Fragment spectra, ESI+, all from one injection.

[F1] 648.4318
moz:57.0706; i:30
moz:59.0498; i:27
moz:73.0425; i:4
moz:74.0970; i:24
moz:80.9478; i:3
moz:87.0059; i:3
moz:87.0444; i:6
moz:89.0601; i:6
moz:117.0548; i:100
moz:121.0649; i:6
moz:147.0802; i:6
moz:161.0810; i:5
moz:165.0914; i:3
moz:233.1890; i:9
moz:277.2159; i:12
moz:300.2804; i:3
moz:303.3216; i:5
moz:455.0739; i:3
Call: Composition C33H62NO11+; not identified further. Class: Benzene and substituted derivatives. Estimated probability 1.00. Eluted at 10.3 min.
Annotated peaks: m/z 161.0810 C7H13O4+ | m/z 147.0802 C10H11O+ | m/z 121.0649 C8H9O+ | m/z 117.0548 C5H9O3+ | m/z 89.0601 C4H9O2+ | m/z 87.0444 C4H7O2+ | m/z 59.0498 C3H7O+ | m/z 57.0706 C4H9+

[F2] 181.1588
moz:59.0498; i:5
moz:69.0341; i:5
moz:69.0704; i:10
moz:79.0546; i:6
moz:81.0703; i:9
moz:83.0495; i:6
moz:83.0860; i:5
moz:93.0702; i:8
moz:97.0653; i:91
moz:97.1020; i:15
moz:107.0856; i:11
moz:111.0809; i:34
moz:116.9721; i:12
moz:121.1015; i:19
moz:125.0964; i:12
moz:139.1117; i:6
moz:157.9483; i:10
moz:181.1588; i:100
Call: Composition C12H21O+; not identified further. Class: Organooxygen compounds. Estimated probability 1.00. Eluted at 9.0 min.
Annotated peaks: m/z 181.1588 precursor | m/z 139.1117 C9H15O+ (C3H6 lost) | m/z 125.0964 C8H13O+ (C4H8 lost) | m/z 121.1015 C9H13+ (C3H8O lost) | m/z 111.0809 C7H11O+ (C5H10 lost) | m/z 107.0856 C8H11+ (C4H10O lost) | m/z 97.1020 C7H13+ (C5H8O lost) | m/z 97.0653 C6H9O+ (C6H12 lost) | m/z 93.0702 C7H9+ (C5H12O lost) | m/z 83.0860 C6H11+ (C6H10O lost) | m/z 83.0495 C5H7O+ (C7H14 lost) | m/z 81.0703 C6H9+ (C6H12O lost) | m/z 79.0546 C6H7+ (C6H14O lost) | m/z 69.0704 C5H9+ (C7H12O lost) | m/z 69.0341 C4H5O+ (C8H16 lost) | m/z 59.0498 C3H7O+ (C9H14 lost)

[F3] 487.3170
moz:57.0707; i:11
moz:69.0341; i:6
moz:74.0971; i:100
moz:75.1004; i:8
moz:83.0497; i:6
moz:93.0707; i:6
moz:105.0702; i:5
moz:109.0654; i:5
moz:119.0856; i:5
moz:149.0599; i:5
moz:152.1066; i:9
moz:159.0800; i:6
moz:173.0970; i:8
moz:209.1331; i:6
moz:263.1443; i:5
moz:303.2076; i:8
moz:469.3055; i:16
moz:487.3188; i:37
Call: Composition C28H43N2O5+; not identified further. Estimated probability 0.98. Eluted at 5.1 min.
Annotated peaks: m/z 487.3188 precursor | m/z 303.2076 C18H27N2O2+ (C10H16O3 lost) | m/z 263.1443 C19H19O+ | m/z 209.1331 C16H17+ | m/z 173.0970 C12H13O+ | m/z 159.0800 C11H11O+ | m/z 152.1066 C9H14NO+ | m/z 149.0599 C9H9O2+ | m/z 119.0856 C9H11+ | m/z 109.0654 C7H9O+ | m/z 105.0702 C8H9+ | m/z 93.0707 C7H9+ | m/z 83.0497 C5H7O+ | m/z 74.0971 C4H12N+ | m/z 69.0341 C4H5O+ | m/z 57.0707 C4H9+

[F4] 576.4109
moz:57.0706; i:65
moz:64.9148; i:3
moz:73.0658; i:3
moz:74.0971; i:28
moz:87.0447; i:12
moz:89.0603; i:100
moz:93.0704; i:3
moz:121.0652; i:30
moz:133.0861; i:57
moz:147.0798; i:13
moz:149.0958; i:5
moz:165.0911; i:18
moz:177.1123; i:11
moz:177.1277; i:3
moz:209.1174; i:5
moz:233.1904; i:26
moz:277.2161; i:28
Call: Composition C30H58NO9+; not identified further. Estimated probability 1.00. Eluted at 10.0 min.
Annotated peaks: m/z 233.1904 C16H25O+ | m/z 209.1174 C12H17O3+ | m/z 177.1123 C8H17O4+ | m/z 165.0911 C10H13O2+ | m/z 149.0958 C10H13O+ | m/z 133.0861 C6H13O3+ | m/z 121.0652 C8H9O+ | m/z 89.0603 C4H9O2+ | m/z 87.0447 C4H7O2+ | m/z 57.0706 C4H9+

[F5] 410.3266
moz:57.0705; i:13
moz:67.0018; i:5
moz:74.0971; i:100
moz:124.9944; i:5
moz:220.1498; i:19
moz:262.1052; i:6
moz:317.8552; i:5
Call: Composition C24H44NO4+; not identified further. Estimated probability 0.96. Eluted at 9.5 min.
Annotated peaks: m/z 74.0971 C4H12N+ | m/z 67.0018 H3O4+ | m/z 57.0705 C4H9+

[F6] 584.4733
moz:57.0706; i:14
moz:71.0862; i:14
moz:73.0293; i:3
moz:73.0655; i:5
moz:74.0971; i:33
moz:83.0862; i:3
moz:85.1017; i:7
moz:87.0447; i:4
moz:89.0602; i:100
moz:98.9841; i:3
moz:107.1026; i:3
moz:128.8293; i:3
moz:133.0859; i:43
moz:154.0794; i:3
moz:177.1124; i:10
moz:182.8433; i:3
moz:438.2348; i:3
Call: Composition C30H66NO9+; not identified further. Class: Organooxygen compounds. Estimated probability 0.97. Eluted at 10.9 min.
Annotated peaks: m/z 177.1124 C8H17O4+ | m/z 133.0859 C6H13O3+ | m/z 89.0602 C4H9O2+ | m/z 85.1017 C6H13+ | m/z 73.0655 C4H9O+ | m/z 71.0862 C5H11+ | m/z 57.0706 C4H9+

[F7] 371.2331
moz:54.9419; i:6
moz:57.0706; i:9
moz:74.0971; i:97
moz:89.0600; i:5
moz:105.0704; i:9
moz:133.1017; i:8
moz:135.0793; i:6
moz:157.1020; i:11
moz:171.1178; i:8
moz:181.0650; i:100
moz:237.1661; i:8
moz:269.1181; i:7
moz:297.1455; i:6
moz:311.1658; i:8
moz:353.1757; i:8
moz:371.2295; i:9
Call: Ion formula probably C22H31N2O3+. Estimated probability 0.76. Eluted at 8.1 min.
Annotated peaks: m/z 311.1658 C20H23O3+ (C2H8N2 lost) | m/z 269.1181 C17H17O3+ (C5H14N2 lost) | m/z 181.0650 C13H9O+ (C9H22N2O2 lost) | m/z 171.1178 C13H15+ | m/z 157.1020 C12H13+ | m/z 133.1017 C10H13+ | m/z 105.0704 C8H9+ | m/z 74.0971 C4H12N+ | m/z 57.0706 C4H9+

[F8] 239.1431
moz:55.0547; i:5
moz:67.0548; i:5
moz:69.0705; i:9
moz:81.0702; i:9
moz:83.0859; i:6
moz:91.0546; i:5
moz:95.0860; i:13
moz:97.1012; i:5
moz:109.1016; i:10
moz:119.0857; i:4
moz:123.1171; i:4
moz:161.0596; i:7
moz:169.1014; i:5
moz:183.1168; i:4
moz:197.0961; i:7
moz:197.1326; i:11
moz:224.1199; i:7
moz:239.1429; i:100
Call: Composition C17H19O+; not identified further. Estimated probability 0.98. Eluted at 9.6 min.
Annotated peaks: m/z 239.1429 precursor | m/z 224.1199 C16H16O+• | m/z 197.1326 C15H17+ (C2H2O lost) | m/z 197.0961 C14H13O+ (C3H6 lost) | m/z 183.1168 C14H15+ (C3H4O lost) | m/z 169.1014 C13H13+ (C4H6O lost) | m/z 123.1171 C9H15+ (C8H4O lost) | m/z 119.0857 C9H11+ (C8H8O lost) | m/z 109.1016 C8H13+ (C9H6O lost) | m/z 97.1012 C7H13+ (C10H6O lost) | m/z 95.0860 C7H11+ (C10H8O lost) | m/z 91.0546 C7H7+ (C10H12O lost) | m/z 83.0859 C6H11+ (C11H8O lost) | m/z 81.0702 C6H9+ (C11H10O lost) | m/z 69.0705 C5H9+ (C12H10O lost) | m/z 67.0548 C5H7+ (C12H12O lost) | m/z 55.0547 C4H7+ (C13H12O lost)

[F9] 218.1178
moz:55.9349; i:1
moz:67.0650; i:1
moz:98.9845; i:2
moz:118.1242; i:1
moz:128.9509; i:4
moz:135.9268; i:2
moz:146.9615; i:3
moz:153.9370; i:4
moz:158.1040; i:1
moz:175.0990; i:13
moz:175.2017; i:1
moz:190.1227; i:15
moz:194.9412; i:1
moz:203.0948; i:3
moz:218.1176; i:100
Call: Composition C13H16NO2+; not identified further. Estimated probability 0.98. Eluted at 8.8 min.
Possible structures for C13H15NO2 [M+H]+ (probability): 7-methoxy-1,2,4-trimethylindole-3-carbaldehyde, COc1ccc(C)c2c(C=O)c(C)n(C)c12 (6%) | 5-methoxy-1,2,7-trimethylindole-3-carbaldehyde, COc1cc(C)c2c(c1)c(C=O)c(C)n2C (4%) | not listed (90%)
Annotated peaks: m/z 218.1176 precursor | m/z 203.0948 C12H13NO2+• | m/z 190.1227 C12H16NO+ (CO lost) | m/z 175.0990 C11H13NO+•

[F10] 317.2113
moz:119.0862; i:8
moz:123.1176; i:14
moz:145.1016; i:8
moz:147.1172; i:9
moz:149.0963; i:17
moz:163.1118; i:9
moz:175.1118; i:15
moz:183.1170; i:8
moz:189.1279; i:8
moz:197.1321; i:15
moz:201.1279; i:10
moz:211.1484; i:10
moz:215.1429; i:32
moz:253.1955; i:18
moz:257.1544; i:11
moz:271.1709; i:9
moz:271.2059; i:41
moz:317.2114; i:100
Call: Composition C20H29O3+; not identified further. Estimated probability 1.00. Eluted at 7.8 min.
Possible structures (probability): 7-oxo-13-epi-pimara-8,15-dien-18-oic acid, C=CC1(C)CCC2=C(C1)C(=O)CC1C(C)(C(=O)O)CCCC21C as [M+H]+ (6%) | CC(C)C1C=CC2=C(CCC3C(C)(C(=O)O)CCCC23C)C1=O as [M+H]+ (6%) | CC(C)C1(O)C=C2C(=O)CC3C(C)(C(=O)O)CCCC3(C)C2CC1 as [M+H-H2O]+ (4%) | not listed (84%)
Annotated peaks: m/z 317.2114 precursor | m/z 271.2059 C19H27O+ (CH2O2 lost) | m/z 271.1709 C18H23O2+ (C2H6O lost) | m/z 257.1544 C17H21O2+ (C3H8O lost) | m/z 253.1955 C19H25+ (CH2O2 + H2O lost) | m/z 215.1429 C15H19O+ (C5H10O2 lost) | m/z 211.1484 C16H19+ (C4H10O3 lost) | m/z 201.1279 C14H17O+ (C6H12O2 lost) | m/z 189.1279 C13H17O+ (C7H12O2 lost) | m/z 183.1170 C14H15+ (C6H14O3 lost) | m/z 175.1118 C12H15O+ (C8H14O2 lost) | m/z 163.1118 C11H15O+ (C9H14O2 lost) | m/z 149.0963 C10H13O+ (C10H16O2 lost) | m/z 147.1172 C11H15+ (C9H14O3 lost) | m/z 145.1016 C11H13+ (C9H16O3 lost) | m/z 123.1176 C9H15+ (C11H14O3 lost) | m/z 119.0862 C9H11+ (C11H18O3 lost)

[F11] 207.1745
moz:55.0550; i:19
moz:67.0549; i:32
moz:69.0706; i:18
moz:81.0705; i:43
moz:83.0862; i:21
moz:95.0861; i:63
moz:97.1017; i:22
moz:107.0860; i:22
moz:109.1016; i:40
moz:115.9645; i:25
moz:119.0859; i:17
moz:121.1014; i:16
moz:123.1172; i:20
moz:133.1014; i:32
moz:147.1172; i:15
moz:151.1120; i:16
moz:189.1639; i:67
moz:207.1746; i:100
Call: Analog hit: 2-Methyl-6-methylidene-9-propan-2-yl-11-oxatricyclo[6.2.1.01,5]undecan-8-ol | C=C1CC2(O)OC3(CC2C(C)C)C(C)CCC13 | [M+H-H2O]+ | delta -12.0000 | -C. Ion formula C14H23O+. Treat the relationship as a lead only. Eluted at 10.3 min.
Annotated peaks: m/z 207.1746 precursor | m/z 189.1639 C14H21+ (H2O lost) | m/z 151.1120 C10H15O+ (C4H8 lost) | m/z 147.1172 C11H15+ (C3H8O lost) | m/z 133.1014 C10H13+ (C4H10O lost) | m/z 123.1172 C9H15+ (C5H8O lost) | m/z 121.1014 C9H13+ (C5H10O lost) | m/z 119.0859 C9H11+ (C5H12O lost) | m/z 109.1016 C8H13+ (C6H10O lost) | m/z 107.0860 C8H11+ (C6H12O lost) | m/z 97.1017 C7H13+ (C7H10O lost) | m/z 95.0861 C7H11+ (C7H12O lost) | m/z 83.0862 C6H11+ (C8H12O lost) | m/z 81.0705 C6H9+ (C8H14O lost) | m/z 69.0706 C5H9+ (C9H14O lost) | m/z 67.0549 C5H7+ (C9H16O lost) | m/z 55.0550 C4H7+ (C10H16O lost)

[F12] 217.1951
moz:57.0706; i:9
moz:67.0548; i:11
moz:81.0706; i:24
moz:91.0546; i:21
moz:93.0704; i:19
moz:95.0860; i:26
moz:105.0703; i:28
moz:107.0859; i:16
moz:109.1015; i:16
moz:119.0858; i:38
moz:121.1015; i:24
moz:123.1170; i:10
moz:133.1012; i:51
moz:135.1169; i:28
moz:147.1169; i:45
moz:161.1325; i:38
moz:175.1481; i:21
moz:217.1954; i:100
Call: Composition C16H25+; not identified further. Estimated probability 1.00. Eluted at 10.3 min.
Annotated peaks: m/z 217.1954 precursor | m/z 175.1481 C13H19+ (C3H6 lost) | m/z 161.1325 C12H17+ (C4H8 lost) | m/z 147.1169 C11H15+ (C5H10 lost) | m/z 135.1169 C10H15+ (C6H10 lost) | m/z 133.1012 C10H13+ (C6H12 lost) | m/z 123.1170 C9H15+ (C7H10 lost) | m/z 121.1015 C9H13+ (C7H12 lost) | m/z 119.0858 C9H11+ (C7H14 lost) | m/z 109.1015 C8H13+ (C8H12 lost) | m/z 107.0859 C8H11+ (C8H14 lost) | m/z 105.0703 C8H9+ (C8H16 lost) | m/z 95.0860 C7H11+ (C9H14 lost) | m/z 93.0704 C7H9+ (C9H16 lost) | m/z 91.0546 C7H7+ (C9H18 lost) | m/z 81.0706 C6H9+ (C10H16 lost) | m/z 67.0548 C5H7+ (C11H18 lost) | m/z 57.0706 C4H9+ (C12H16 lost)

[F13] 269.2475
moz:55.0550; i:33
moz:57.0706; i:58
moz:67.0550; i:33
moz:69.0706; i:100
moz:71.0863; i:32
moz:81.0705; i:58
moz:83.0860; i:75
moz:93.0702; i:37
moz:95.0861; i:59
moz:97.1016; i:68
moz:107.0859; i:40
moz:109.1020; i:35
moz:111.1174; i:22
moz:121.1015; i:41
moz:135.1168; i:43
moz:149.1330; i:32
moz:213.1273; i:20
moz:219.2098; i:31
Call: Composition C17H33O2+; not identified further. Class: Fatty Acyls. Estimated probability 1.00. Eluted at 10.5 min.
Possible structures for C17H34O3 [M+H-H2O]+ (probability): methyl 7-hydroxyhexadecanoate, CCCCCCCCCC(O)CCCCCC(=O)OC (7%) | methyl 10-hydroxyhexadecanoate, CCCCCCC(O)CCCCCCCCC(=O)OC (7%) | methyl 8-hydroxyhexadecanoate, CCCCCCCCC(O)CCCCCCC(=O)OC (6%) | methyl 6-hydroxyhexadecanoate, CCCCCCCCCCC(O)CCCCC(=O)OC (5%) | methyl 9-hydroxyhexadecanoate, CCCCCCCC(O)CCCCCCCC(=O)OC (3%) | not listed (72%)
Annotated peaks: m/z 135.1168 C10H15+ (C7H18O2 lost) | m/z 121.1015 C9H13+ (C8H20O2 lost) | m/z 111.1174 C8H15+ (C9H18O2 lost) | m/z 109.1020 C8H13+ (C9H20O2 lost) | m/z 107.0859 C8H11+ (C9H22O2 lost) | m/z 97.1016 C7H13+ (C10H20O2 lost) | m/z 95.0861 C7H11+ (C10H22O2 lost) | m/z 93.0702 C7H9+ (C10H24O2 lost) | m/z 83.0860 C6H11+ (C11H22O2 lost) | m/z 81.0705 C6H9+ (C11H24O2 lost) | m/z 71.0863 C5H11+ (C12H22O2 lost) | m/z 69.0706 C5H9+ | m/z 67.0550 C5H7+ | m/z 57.0706 C4H9+ | m/z 55.0550 C4H7+

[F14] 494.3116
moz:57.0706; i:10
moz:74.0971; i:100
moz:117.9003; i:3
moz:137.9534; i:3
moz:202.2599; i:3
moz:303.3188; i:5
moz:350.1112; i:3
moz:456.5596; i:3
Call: Composition C27H44NO7+; not identified further. Another ion of the same compound would help confirm this. Estimated probability 0.90. Eluted at 8.6 min.
Annotated peaks: m/z 74.0971 C4H12N+ | m/z 57.0706 C4H9+

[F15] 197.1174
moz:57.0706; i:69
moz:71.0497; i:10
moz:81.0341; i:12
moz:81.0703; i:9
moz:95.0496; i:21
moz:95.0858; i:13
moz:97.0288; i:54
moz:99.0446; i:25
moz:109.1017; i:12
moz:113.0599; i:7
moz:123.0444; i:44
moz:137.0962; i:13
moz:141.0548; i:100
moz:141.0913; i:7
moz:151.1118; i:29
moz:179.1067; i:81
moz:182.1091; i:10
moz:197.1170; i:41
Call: Composition C11H17O3+; not identified further. Estimated probability 1.00. Eluted at 9.5 min.
Annotated peaks: m/z 197.1170 precursor | m/z 179.1067 C11H15O2+ (H2O lost) | m/z 151.1118 C10H15O+ (CH2O2 lost) | m/z 141.0913 C8H13O2+ (C3H4O lost) | m/z 141.0548 C7H9O3+ (C4H8 lost) | m/z 137.0962 C9H13O+ (C2H4O2 lost) | m/z 123.0444 C7H7O2+ (C4H10O lost) | m/z 113.0599 C6H9O2+ (C5H8O lost) | m/z 109.1017 C8H13+ (C3H4O3 lost) | m/z 99.0446 C5H7O2+ (C6H10O lost) | m/z 97.0288 C5H5O2+ (C6H12O lost) | m/z 95.0858 C7H11+ (C4H6O3 lost) | m/z 95.0496 C6H7O+ (C5H10O2 lost) | m/z 81.0703 C6H9+ (C5H8O3 lost) | m/z 81.0341 C5H5O+ (C6H12O2 lost) | m/z 71.0497 C4H7O+ (C7H10O2 lost) | m/z 57.0706 C4H9+ (C7H8O3 lost)

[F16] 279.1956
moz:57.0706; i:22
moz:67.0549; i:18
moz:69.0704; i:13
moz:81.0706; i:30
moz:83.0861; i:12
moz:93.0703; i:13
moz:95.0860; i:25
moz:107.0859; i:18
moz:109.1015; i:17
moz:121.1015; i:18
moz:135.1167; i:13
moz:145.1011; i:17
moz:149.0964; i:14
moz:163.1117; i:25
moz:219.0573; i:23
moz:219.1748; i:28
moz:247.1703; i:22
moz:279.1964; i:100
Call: Composition C17H27O3+; not identified further. Estimated probability 0.99. Eluted at 9.8 min.
Annotated peaks: m/z 279.1964 precursor | m/z 247.1703 C16H23O2+ (CH4O lost) | m/z 219.1748 C15H23O+ (C2H4O2 lost) | m/z 163.1117 C11H15O+ (C6H12O2 lost) | m/z 149.0964 C10H13O+ (C7H14O2 lost) | m/z 145.1011 C11H13+ (C6H14O3 lost) | m/z 135.1167 C10H15+ (C7H12O3 lost) | m/z 121.1015 C9H13+ (C8H14O3 lost) | m/z 109.1015 C8H13+ (C9H14O3 lost) | m/z 107.0859 C8H11+ (C9H16O3 lost) | m/z 95.0860 C7H11+ (C10H16O3 lost) | m/z 93.0703 C7H9+ (C10H18O3 lost) | m/z 83.0861 C6H11+ (C11H16O3 lost) | m/z 81.0706 C6H9+ (C11H18O3 lost) | m/z 69.0704 C5H9+ | m/z 67.0549 C5H7+ | m/z 57.0706 C4H9+

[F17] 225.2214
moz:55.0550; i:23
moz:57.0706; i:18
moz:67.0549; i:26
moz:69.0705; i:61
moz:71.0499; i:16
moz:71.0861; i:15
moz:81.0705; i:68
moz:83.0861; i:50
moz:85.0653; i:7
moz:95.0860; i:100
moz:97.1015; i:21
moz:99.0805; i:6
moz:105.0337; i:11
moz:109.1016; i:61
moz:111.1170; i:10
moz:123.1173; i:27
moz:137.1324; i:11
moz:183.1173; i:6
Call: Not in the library, but it fragments like FOH 18:2 offset by -42.0470 = -C3H6. So [M+H]+ of C15H28O. Suggests C3H6 fewer (shorter chain). Treat the relationship as a lead only. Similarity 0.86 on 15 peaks. Eluted at 10.3 min.
Annotated peaks: m/z 137.1324 C10H17+ (C5H12O lost) | m/z 123.1173 C9H15+ (C6H14O lost) | m/z 111.1170 C8H15+ (C7H14O lost) | m/z 109.1016 C8H13+ (C7H16O lost) | m/z 97.1015 C7H13+ (C8H16O lost) | m/z 95.0860 C7H11+ (C8H18O lost) | m/z 83.0861 C6H11+ (C9H18O lost) | m/z 81.0705 C6H9+ (C9H20O lost) | m/z 71.0861 C5H11+ (C10H18O lost) | m/z 71.0499 C4H7O+ (C11H22 lost) | m/z 69.0705 C5H9+ (C10H20O lost) | m/z 67.0549 C5H7+ (C10H22O lost) | m/z 57.0706 C4H9+ (C11H20O lost) | m/z 55.0550 C4H7+ (C11H22O lost)

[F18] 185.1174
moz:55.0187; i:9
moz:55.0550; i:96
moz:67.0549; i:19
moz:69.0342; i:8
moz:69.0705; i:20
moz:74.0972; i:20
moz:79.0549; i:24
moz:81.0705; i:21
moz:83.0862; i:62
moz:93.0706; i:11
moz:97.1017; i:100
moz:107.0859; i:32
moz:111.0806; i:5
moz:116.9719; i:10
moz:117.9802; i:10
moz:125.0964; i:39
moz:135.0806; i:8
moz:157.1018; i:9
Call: Composition C10H17O3+; not identified further. Estimated probability 1.00. Eluted at 8.5 min.
Annotated peaks: m/z 135.0806 C9H11O+ (CH6O2 lost) | m/z 125.0964 C8H13O+ (C2H4O2 lost) | m/z 111.0806 C7H11O+ (C3H6O2 lost) | m/z 107.0859 C8H11+ (C2H6O3 lost) | m/z 97.1017 C7H13+ (C3H4O3 lost) | m/z 93.0706 C7H9+ (C3H8O3 lost) | m/z 83.0862 C6H11+ (C4H6O3 lost) | m/z 81.0705 C6H9+ (C4H8O3 lost) | m/z 79.0549 C6H7+ (C4H10O3 lost) | m/z 69.0705 C5H9+ (C5H8O3 lost) | m/z 69.0342 C4H5O+ (C6H12O2 lost) | m/z 67.0549 C5H7+ (C5H10O3 lost) | m/z 55.0550 C4H7+ (C6H10O3 lost) | m/z 55.0187 C3H3O+ (C7H14O2 lost)

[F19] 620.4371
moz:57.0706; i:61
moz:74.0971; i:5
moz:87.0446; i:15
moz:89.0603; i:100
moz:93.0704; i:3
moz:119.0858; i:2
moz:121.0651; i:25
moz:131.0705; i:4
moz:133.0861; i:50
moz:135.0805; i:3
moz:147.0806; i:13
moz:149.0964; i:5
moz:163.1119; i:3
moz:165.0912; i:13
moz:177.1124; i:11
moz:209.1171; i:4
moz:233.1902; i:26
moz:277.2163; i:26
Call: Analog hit: Nonoxynol-9 | CCCCCCCCCc1ccc(OCCOCCOCCOCCOCCOCCOCCOCCOCCO)cc1 | [M+NH4]+ | delta -14.0157 | -CH2. Likely C32H58O10, observed as [M+NH4]+. Suggests one CH2 fewer (demethylated form or lower homolog). Treat the relationship as a lead only. Eluted at 10.0 min.
Annotated peaks: m/z 277.2163 C18H29O2+ | m/z 233.1902 C16H25O+ | m/z 209.1171 C12H17O3+ | m/z 177.1124 C8H17O4+ | m/z 165.0912 C10H13O2+ | m/z 163.1119 C11H15O+ | m/z 149.0964 C10H13O+ | m/z 147.0806 C10H11O+ | m/z 135.0805 C9H11O+ | m/z 133.0861 C6H13O3+ | m/z 131.0705 C6H11O3+ | m/z 121.0651 C8H9O+ | m/z 119.0858 C9H11+ | m/z 93.0704 C7H9+ | m/z 89.0603 C4H9O2+ | m/z 87.0446 C4H7O2+ | m/z 57.0706 C4H9+

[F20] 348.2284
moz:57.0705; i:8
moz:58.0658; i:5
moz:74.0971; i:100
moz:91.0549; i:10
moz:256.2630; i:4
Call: C19H30N3O3+ fits the precursor and fragments; [M+H]+ of C19H29N3O3. Structure not assigned. Eluted at 7.5 min.
Annotated peaks: m/z 91.0549 C7H7+ | m/z 74.0971 C4H12N+ | m/z 58.0658 C3H8N+ | m/z 57.0705 C4H9+

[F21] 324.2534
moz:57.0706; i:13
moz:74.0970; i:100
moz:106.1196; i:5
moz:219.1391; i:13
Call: Composition C19H34NO3+; not identified further. Estimated probability 0.98. Eluted at 9.0 min.
Annotated peaks: m/z 74.0970 C4H12N+ | m/z 57.0706 C4H9+

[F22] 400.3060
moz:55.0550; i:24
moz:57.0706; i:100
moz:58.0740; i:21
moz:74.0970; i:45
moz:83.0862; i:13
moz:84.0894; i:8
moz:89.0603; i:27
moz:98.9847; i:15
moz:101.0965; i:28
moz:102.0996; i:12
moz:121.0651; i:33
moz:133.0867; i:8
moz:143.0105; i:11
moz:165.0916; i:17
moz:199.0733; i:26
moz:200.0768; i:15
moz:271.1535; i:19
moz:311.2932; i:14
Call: Composition C22H42NO5+; not identified further. Estimated probability 1.00. Eluted at 10.1 min.
Annotated peaks: m/z 165.0916 C10H13O2+ | m/z 121.0651 C8H9O+ | m/z 101.0965 C6H13O+ | m/z 83.0862 C6H11+ | m/z 57.0706 C4H9+ | m/z 55.0550 C4H7+

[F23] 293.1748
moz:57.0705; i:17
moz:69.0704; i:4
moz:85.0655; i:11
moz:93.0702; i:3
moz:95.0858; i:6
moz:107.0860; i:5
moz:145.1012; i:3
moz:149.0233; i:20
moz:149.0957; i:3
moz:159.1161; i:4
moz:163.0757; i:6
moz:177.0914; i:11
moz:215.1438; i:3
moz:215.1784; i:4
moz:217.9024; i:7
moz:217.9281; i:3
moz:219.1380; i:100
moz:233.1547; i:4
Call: Composition C17H25O4+; not identified further. Estimated probability 1.00. Eluted at 10.2 min.
Annotated peaks: m/z 219.1380 C14H19O2+ (C3H6O2 lost) | m/z 177.0914 C11H13O2+ (C6H12O2 lost) | m/z 163.0757 C10H11O2+ (C7H14O2 lost) | m/z 149.0233 C8H5O3+ (C9H20O lost) | m/z 107.0860 C8H11+ (C9H14O4 lost) | m/z 95.0858 C7H11+ (C10H14O4 lost) | m/z 85.0655 C5H9O+ | m/z 69.0704 C5H9+ | m/z 57.0705 C4H9+

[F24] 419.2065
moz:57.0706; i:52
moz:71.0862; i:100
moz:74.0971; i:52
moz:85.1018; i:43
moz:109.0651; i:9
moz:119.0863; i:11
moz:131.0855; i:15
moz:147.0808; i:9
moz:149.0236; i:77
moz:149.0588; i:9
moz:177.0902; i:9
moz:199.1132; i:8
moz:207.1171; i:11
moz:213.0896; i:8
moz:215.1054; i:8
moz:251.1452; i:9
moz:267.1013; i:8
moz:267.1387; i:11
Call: Composition C23H31O7+; not identified further. Estimated probability 0.91. Eluted at 7.2 min.
Annotated peaks: m/z 267.1387 C18H19O2+ (C5H12O5 lost) | m/z 207.1171 C16H15+ | m/z 199.1132 C14H15O+ | m/z 149.0236 C8H5O3+ | m/z 147.0808 C10H11O+ | m/z 131.0855 C10H11+ | m/z 119.0863 C9H11+ | m/z 109.0651 C7H9O+ | m/z 85.1018 C6H13+ | m/z 71.0862 C5H11+ | m/z 57.0706 C4H9+

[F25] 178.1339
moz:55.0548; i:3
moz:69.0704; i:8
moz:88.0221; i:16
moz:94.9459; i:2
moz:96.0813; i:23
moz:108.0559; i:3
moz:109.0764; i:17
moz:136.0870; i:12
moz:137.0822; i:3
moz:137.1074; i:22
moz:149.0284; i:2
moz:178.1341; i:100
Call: Composition C10H16N3+; not identified further. Estimated probability 0.99. Eluted at 15.8 min.
Annotated peaks: m/z 178.1341 precursor | m/z 137.1074 C8H13N2+ (C2H3N lost) | m/z 136.0870 C7H10N3+ (C3H6 lost) | m/z 109.0764 C6H9N2+ (C4H7N lost) | m/z 108.0559 C5H6N3+ (C5H10 lost) | m/z 96.0813 C6H10N+ (C4H6N2 lost) | m/z 69.0704 C5H9+ (C5H7N3 lost) | m/z 55.0548 C4H7+ (C6H9N3 lost)

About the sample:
Source given for the study: environmental samples
MS platform: Q Exactive HF
Study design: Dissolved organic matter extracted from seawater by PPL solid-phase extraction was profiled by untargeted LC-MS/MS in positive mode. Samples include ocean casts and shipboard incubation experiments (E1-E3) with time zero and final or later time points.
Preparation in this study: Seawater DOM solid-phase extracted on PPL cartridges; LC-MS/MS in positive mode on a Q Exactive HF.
Extract: PPL solid-phase extraction
Material: seawater dissolved organic matter
Method: LC-MS/MS positive mode, Q Exactive HF
Setting: ocean cast 67
Data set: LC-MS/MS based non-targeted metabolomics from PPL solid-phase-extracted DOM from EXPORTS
